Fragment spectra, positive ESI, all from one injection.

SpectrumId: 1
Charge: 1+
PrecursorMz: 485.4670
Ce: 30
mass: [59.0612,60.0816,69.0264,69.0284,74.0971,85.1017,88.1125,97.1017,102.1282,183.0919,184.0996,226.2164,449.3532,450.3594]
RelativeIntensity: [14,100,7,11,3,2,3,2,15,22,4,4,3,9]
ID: Unknown. It comes off at 15.2 min.

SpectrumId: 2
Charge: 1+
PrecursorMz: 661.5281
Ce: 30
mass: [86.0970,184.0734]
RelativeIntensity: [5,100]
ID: Fragments are those of a sphingomyelin. Mass fits SM 31:1;O2, C36H73N2O6P, as [M+H]+. Only the total of carbons and double bonds is known. It comes off at 15.5 min.
Peaks:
- 184.0734 C5H15NO4P+
- 86.0970 C5H12N+

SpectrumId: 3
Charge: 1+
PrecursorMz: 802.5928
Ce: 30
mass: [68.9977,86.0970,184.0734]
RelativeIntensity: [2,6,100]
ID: [M+H]+ of PC 36:2;O, C44H84NO9P. Estimated probability 0.93. It comes off at 15.2 min.
Peaks:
- 184.0734 C5H15NO4P+
- 86.0970 C5H12N+

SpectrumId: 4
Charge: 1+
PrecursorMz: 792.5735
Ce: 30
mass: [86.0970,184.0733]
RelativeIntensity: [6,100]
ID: [M+H]+ of PC 34:1;O2, C42H82NO10P. Estimated probability 0.92. It comes off at 14.7 min.
Peaks:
- 184.0733 C5H15NO4P+
- 86.0970 C5H12N+

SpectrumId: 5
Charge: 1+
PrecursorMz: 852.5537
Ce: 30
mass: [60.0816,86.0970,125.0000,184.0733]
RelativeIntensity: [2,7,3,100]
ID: phosphatidylcholine; PC 42:11; C50H78NO8P; [M+H]+. It comes off at 14.7 min.
Peaks:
- 184.0733 C5H15NO4P+
- 86.0970 C5H12N+

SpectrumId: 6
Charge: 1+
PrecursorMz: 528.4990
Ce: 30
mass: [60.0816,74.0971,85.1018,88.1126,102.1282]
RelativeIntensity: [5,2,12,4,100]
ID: Best ion formula, uncertain: C32H66NO4+. Class: Fatty Acyls. Estimated probability 0.66. It comes off at 14.9 min.
Peaks:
- 85.1018 C6H13+

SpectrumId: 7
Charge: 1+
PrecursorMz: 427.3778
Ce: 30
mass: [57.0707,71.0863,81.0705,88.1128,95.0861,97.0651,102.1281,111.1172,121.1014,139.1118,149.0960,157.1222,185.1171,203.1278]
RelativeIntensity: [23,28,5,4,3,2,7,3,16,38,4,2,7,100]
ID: Ion C26H51O4+, likely [M+H]+ of C26H50O4; structure open. Class: Fatty Acyls. Estimated probability 0.96. It comes off at 15.0 min.
Peaks:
- 203.1278 C10H19O4+
- 185.1171 C10H17O3+
- 139.1118 C9H15O+
- 121.1014 C9H13+
- 81.0705 C6H9+
- 71.0863 C5H11+
- 57.0707 C4H9+
Structure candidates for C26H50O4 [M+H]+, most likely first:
- bis (2ethylhexyl) sebacate, CCCCC(CC)COC(=O)CCCCCCCCC(=O)OCC(CC)CCCC: 0.11
- Dioctyl sebacate, CCCCCCCCOC(=O)CCCCCCCCC(=O)OCCCCCCCC: 0.08
- other: 0.81

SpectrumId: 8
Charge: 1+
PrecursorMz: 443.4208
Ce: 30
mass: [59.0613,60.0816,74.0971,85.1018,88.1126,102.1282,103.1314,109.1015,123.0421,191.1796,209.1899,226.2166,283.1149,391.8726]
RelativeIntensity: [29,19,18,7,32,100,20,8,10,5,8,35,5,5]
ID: Ion formula C26H55N2O3+; adduct and structure open. This ion alone may not settle the call. Estimated probability 0.98. It comes off at 15.2 min.
Peaks:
- 226.2166 C14H28NO+
- 209.1899 C14H25O+
- 191.1796 C14H23+
- 109.1015 C8H13+
- 102.1282 C6H16N+
- 88.1126 C5H14N+
- 85.1018 C6H13+
- 74.0971 C4H12N+
- 60.0816 C3H10N+
- 59.0613 C2H7N2+

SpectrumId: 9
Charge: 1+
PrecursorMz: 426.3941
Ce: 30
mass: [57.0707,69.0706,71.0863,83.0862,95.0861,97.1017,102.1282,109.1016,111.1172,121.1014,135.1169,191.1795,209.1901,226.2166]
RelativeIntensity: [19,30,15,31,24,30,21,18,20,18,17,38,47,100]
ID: Ion C26H52NO3+, likely [M+H]+ of C26H51NO3; structure open. Class: Fatty Acyls. Estimated probability 0.98. It comes off at 15.1 min.
Peaks:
- 226.2166 C14H28NO+
- 209.1901 C14H25O+
- 191.1795 C14H23+
- 135.1169 C10H15+
- 121.1014 C9H13+
- 111.1172 C8H15+
- 109.1016 C8H13+
- 102.1282 C6H16N+
- 97.1017 C7H13+
- 95.0861 C7H11+
- 83.0862 C6H11+
- 71.0863 C5H11+
- 69.0706 C5H9+
- 57.0707 C4H9+
Structure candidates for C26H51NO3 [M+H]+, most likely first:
- [(3R)-1-amino-1-oxotetradecan-3-yl] dodecanoate, CCCCCCCCCCCC(=O)OC(CCCCCCCCCCC)CC(N)=O: 0.43
- other: 0.57

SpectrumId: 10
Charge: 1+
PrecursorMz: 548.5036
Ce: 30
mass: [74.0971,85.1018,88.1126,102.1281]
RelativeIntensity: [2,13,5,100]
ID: Best formula C35H65NO3 as [M+H]+; not identified further. It comes off at 15.1 min.
Peaks:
- 102.1281 C6H16N+
- 88.1126 C5H14N+
- 85.1018 C6H13+

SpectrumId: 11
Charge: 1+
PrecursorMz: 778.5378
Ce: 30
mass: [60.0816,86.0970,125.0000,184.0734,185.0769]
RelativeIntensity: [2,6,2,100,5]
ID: [M+H]+ of PC 36:6, C44H76NO8P (rule-based lipid annotation). It comes off at 15.3 min.
Peaks:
- 184.0734 C5H15NO4P+
- 86.0970 C5H12N+

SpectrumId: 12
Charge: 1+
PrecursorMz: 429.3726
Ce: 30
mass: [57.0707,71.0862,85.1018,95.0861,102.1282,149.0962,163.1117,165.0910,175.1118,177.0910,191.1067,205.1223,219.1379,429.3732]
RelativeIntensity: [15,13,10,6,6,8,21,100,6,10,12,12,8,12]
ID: Ion formula C29H49O2+; adduct and structure open. Class: Prenol lipids. Estimated probability 0.99. It comes off at 15.0 min.
Peaks:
- 429.3732 C29H49O2+ precursor
- 219.1379 C14H19O2+
- 205.1223 C13H17O2+
- 191.1067 C12H15O2+
- 177.0910 C11H13O2+
- 175.1118 C12H15O+
- 165.0910 C10H13O2+
- 163.1117 C11H15O+
- 149.0962 C10H13O+
- 95.0861 C7H11+
- 85.1018 C6H13+
- 71.0862 C5H11+
- 57.0707 C4H9+

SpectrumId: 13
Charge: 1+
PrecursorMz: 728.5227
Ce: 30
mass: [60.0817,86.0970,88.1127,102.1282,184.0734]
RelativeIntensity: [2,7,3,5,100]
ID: [M+H]+ of PC 32:3, C40H74NO8P (rule-based lipid annotation). It comes off at 15.3 min.
Peaks:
- 184.0734 C5H15NO4P+
- 102.1282 C6H16N+
- 86.0970 C5H12N+

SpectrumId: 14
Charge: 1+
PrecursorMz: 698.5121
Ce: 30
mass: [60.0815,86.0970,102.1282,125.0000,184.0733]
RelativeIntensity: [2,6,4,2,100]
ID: Best ion formula, uncertain: C39H73NO7P+. Class: Glycerophospholipids. Estimated probability 0.88. It comes off at 14.8 min.
Peaks:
- 184.0733 C5H15NO4P+
- 102.1282 C6H16N+
- 86.0970 C5H12N+

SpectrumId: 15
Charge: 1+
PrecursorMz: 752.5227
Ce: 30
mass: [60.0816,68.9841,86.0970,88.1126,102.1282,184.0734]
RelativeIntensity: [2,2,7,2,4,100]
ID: phosphatidylcholine; PC 34:5; C42H74NO8P; [M+H]+. It comes off at 15.3 min.
Peaks:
- 184.0734 C5H15NO4P+
- 102.1282 C6H16N+
- 86.0970 C5H12N+

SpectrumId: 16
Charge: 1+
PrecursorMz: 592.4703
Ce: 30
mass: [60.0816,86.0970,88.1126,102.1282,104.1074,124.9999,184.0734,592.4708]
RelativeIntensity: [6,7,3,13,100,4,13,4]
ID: [M+H]+ of LPC O-24:1, C32H66NO6P. Estimated probability 0.94. It comes off at 15.2 min.
Peaks:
- 592.4708 C32H67NO6P+ precursor
- 184.0734 C5H15NO4P+
- 104.1074 C5H14NO+
- 102.1282 C6H16N+
- 86.0970 C5H12N+
- 60.0816 C3H10N+

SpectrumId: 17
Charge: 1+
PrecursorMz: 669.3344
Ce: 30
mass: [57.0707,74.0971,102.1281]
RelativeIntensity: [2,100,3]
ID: Unknown. It comes off at 15.6 min.

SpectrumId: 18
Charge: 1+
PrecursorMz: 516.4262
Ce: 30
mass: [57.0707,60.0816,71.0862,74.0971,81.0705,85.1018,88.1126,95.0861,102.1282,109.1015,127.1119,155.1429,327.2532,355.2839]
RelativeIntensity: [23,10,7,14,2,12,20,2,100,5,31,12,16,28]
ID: Ion formula C29H58NO6+; adduct and structure open. Class: Glycerolipids. Estimated probability 1.00. It comes off at 15.7 min.
Peaks:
- 355.2839 C21H39O4+ (C8H19NO2 lost)
- 327.2532 C19H35O4+ (C10H23NO2 lost)
- 155.1429 C10H19O+
- 127.1119 C8H15O+
- 109.1015 C8H13+
- 85.1018 C6H13+
- 71.0862 C5H11+
- 57.0707 C4H9+

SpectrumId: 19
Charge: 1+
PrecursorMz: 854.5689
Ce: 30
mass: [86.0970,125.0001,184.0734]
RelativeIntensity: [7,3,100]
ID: [M+H]+ of PC 42:10, C50H80NO8P. Estimated probability 0.99. It comes off at 15.5 min.
Peaks:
- 184.0734 C5H15NO4P+
- 86.0970 C5H12N+

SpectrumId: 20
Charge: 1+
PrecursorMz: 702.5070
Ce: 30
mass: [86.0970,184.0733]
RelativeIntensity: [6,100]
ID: phosphatidylcholine; PC 30:2; C38H72NO8P; [M+H]+. It comes off at 14.9 min.
Peaks:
- 184.0733 C5H15NO4P+
- 86.0970 C5H12N+

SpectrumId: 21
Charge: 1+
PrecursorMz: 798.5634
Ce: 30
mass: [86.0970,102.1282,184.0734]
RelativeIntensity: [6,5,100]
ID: [M+H]+ of PC 36:4;O, C44H80NO9P. Estimated probability 0.98. It comes off at 14.8 min.
Peaks:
- 184.0734 C5H15NO4P+
- 102.1282 C6H16N+
- 86.0970 C5H12N+

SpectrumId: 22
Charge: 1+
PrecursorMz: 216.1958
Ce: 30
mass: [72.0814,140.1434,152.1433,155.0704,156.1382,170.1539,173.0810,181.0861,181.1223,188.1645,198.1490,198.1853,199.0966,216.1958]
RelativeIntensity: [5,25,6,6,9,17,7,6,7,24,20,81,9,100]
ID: Ion C12H26NO2+, likely [M+H]+ of C12H25NO2; structure open. Estimated probability 0.81. It comes off at 15.6 min.
Peaks:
- 216.1958 C12H26NO2+ precursor
- 198.1853 C12H24NO+ (H2O lost)
- 188.1645 C10H22NO2+ (C2H4 lost)
- 170.1539 C10H20NO+ (C2H6O lost)
- 156.1382 C9H18NO+ (C3H8O lost)
- 152.1433 C10H18N+ (C2H8O2 lost)
- 140.1434 C9H18N+ (C3H8O2 lost)
- 72.0814 C4H10N+ (C8H16O2 lost)

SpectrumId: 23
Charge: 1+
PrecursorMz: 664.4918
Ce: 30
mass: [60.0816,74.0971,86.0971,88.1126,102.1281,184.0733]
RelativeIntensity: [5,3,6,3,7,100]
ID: [M+H]+ of PC 27:0, C35H70NO8P (rule-based lipid annotation). It comes off at 15.6 min.
Peaks:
- 184.0733 C5H15NO4P+
- 102.1281 C6H16N+
- 86.0971 C5H12N+
- 60.0816 C3H10N+

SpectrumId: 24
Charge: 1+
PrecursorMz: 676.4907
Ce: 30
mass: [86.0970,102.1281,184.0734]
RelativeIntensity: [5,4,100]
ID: phosphatidylcholine; PC 28:1; C36H70NO8P; [M+H]+. It comes off at 14.7 min.
Peaks:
- 184.0734 C5H15NO4P+
- 102.1281 C6H16N+
- 86.0970 C5H12N+

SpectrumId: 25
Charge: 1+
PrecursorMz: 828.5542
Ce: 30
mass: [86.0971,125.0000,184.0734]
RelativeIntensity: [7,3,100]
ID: phosphatidylcholine; PC 40:9; C48H78NO8P; [M+H]+. It comes off at 15.2 min.
Peaks:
- 184.0734 C5H15NO4P+
- 86.0971 C5H12N+

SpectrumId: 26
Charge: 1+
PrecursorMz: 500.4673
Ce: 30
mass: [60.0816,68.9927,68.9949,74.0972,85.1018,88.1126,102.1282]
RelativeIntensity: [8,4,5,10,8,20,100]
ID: Formula only (level 4): ion C30H62NO4+; adduct uncertain. It comes off at 15.4 min.
Peaks:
- 102.1282 C6H16N+
- 88.1126 C5H14N+
- 85.1018 C6H13+
- 74.0972 C4H12N+
- 60.0816 C3H10N+

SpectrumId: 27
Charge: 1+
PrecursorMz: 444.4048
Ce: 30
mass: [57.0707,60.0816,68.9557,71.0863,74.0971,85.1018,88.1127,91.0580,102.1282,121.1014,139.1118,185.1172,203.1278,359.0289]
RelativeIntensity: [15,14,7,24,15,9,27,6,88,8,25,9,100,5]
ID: Ion formula C26H54NO4+; adduct and structure open. Class: Fatty Acyls. Estimated probability 0.99. It comes off at 15.0 min.
Peaks:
- 203.1278 C10H19O4+
- 185.1172 C10H17O3+
- 139.1118 C9H15O+
- 121.1014 C9H13+
- 85.1018 C6H13+
- 71.0863 C5H11+
- 57.0707 C4H9+

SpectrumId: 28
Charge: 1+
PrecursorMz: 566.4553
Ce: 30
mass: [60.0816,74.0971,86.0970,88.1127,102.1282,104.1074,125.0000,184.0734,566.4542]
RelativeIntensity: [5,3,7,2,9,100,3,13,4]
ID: Ion formula C30H65NO6P+; adduct and structure open. Class: Glycerophospholipids. Estimated probability 1.00. It comes off at 15.5 min.
Peaks:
- 566.4542 C30H65NO6P+ precursor
- 184.0734 C5H15NO4P+
- 104.1074 C5H14NO+
- 102.1282 C6H16N+
- 86.0970 C5H12N+
- 60.0816 C3H10N+

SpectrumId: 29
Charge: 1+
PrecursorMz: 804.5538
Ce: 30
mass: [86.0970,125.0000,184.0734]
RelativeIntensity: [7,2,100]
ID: Ion C46H79NO8P+, likely [M+H]+ of C46H78NO8P; structure open. Class: Glycerophospholipids. Estimated probability 0.99. It comes off at 15.7 min.
Peaks:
- 184.0734 C5H15NO4P+
- 86.0970 C5H12N+

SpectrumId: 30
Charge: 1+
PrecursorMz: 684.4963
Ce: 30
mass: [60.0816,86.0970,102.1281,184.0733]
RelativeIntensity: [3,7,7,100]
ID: [M+H]+ of PC O-30:4, C38H70NO7P (rule-based lipid annotation). It comes off at 14.7 min.
Peaks:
- 184.0733 C5H15NO4P+
- 102.1281 C6H16N+
- 86.0970 C5H12N+

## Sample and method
Organism: Homo sapiens
Instrument: Thermo Q Exactive Orbitrap
This injection: strain: MiaPaCa-2; material: pancreatic cancer cells; extract: methanol/MTBE/water lipid extraction (upper MTBE phase); chromatography: Reversed phase; Cadenza CD-C18 HPLC column (3.0 μm) 2.0 mm i.d. x 150 mm length (Imtakt, CD025)
Project: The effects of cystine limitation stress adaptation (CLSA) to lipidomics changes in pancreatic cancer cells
